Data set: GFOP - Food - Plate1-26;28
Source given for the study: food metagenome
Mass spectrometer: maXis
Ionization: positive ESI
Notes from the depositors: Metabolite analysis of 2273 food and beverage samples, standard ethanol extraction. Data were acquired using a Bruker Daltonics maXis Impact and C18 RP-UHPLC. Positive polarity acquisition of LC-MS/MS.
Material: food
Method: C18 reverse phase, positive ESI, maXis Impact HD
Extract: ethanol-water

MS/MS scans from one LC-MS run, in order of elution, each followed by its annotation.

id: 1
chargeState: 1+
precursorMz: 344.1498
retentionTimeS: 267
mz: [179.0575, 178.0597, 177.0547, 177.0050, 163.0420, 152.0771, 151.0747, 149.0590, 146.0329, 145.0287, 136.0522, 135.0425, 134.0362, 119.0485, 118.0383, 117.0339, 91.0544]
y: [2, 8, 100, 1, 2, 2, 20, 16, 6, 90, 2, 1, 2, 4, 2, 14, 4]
label: [null, null, "C10H9O3+", null, null, null, "C9H11O2+", "C9H9O2+", null, "C9H5O2+", null, null, null, "C8H7O+", null, "C8H5O+", null]
[M+H]+, C19H21NO5, COc1cc(C=CC(O)=NCCc2ccc(O)c(OC)c2)ccc1O, n-feruloyl-3-methoxytyramine [level 2]. Class: Phenylpropanoids and polyketides > Cinnamic acids and derivatives.

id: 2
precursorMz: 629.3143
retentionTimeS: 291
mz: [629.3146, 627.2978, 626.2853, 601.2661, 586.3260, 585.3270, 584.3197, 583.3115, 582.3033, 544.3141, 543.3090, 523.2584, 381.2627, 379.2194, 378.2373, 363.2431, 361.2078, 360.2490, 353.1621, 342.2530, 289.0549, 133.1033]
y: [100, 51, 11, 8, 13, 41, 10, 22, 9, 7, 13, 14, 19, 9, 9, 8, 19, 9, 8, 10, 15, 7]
No annotation.

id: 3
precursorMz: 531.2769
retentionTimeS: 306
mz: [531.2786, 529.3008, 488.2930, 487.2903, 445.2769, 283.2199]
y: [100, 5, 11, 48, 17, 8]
No confident match or formula.

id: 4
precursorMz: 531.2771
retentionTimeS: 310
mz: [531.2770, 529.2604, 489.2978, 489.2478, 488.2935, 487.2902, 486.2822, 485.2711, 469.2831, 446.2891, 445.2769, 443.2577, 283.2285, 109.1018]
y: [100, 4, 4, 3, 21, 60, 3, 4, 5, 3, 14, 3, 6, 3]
Unassigned.

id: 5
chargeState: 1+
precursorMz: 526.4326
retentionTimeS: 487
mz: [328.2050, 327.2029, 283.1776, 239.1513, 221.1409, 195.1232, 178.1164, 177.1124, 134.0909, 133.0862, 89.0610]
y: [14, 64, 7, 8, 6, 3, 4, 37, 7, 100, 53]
Ion C27H60NO8+, likely [M+NH4]+ of C27H56O8; structure open. Class: Organooxygen compounds. Estimated probability 0.98.
Chance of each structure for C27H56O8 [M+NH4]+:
0.19 CCCCCCCCCCCCCOCCOCCOCCOCCOCCOCCOCCO
0.10 CCCCCCCCCCCC(C)OCCOCCOCCOCCOCCOCCOCCO (in silico)
0.71 none of these

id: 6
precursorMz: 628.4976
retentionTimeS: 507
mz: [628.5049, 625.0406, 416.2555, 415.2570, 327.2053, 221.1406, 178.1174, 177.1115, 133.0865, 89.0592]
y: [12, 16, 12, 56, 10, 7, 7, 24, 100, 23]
Unknown.

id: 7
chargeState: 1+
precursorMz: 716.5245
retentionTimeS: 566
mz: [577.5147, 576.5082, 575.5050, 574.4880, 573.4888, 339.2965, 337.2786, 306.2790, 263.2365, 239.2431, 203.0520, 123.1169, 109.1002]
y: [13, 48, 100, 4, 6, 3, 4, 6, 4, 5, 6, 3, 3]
label: [null, null, "C37H67O4+", null, "C37H65O4+", null, null, "C20H36NO+", "C18H31O+", null, null, null, null]
[M+H]+ of PE 34:2, C39H74NO8P (rule-based lipid annotation).

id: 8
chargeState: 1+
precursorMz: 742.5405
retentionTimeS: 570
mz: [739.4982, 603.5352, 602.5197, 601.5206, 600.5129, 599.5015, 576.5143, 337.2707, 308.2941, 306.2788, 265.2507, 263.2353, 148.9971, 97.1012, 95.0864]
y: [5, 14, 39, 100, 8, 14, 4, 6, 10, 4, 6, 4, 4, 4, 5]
label: [null, "C39H71O4+", null, "C39H69O4+", "C35H71NO4P+", null, "C40H66NO+", null, null, null, null, null, null, null, "C7H11+"]
PE 36:3, C41H76NO8P, [M+H]+; phosphatidylethanolamine by its class-specific fragments.

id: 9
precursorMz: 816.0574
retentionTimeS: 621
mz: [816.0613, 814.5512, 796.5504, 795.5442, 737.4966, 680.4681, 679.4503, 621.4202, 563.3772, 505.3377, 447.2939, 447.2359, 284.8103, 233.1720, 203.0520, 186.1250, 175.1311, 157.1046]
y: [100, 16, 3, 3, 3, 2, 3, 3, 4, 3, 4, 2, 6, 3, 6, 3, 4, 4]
No annotation.

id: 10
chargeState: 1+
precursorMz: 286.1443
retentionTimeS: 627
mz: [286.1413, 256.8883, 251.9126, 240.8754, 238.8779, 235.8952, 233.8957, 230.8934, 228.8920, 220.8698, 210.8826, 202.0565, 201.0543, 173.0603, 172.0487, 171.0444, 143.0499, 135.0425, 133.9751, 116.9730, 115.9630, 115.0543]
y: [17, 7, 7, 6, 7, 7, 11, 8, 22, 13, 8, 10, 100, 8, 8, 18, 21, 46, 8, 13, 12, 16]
label: ["C17H20NO3+ precursor", null, null, null, null, null, null, null, null, null, null, null, "C12H9O3+ (C5H11N lost)", "C11H9O2+", null, "C11H7O2+", "C10H7O+", null, null, null, null, "C9H7+"]
Ion formula C17H20NO3+; adduct and structure open. Class: Benzodioxoles. Estimated probability 1.00.
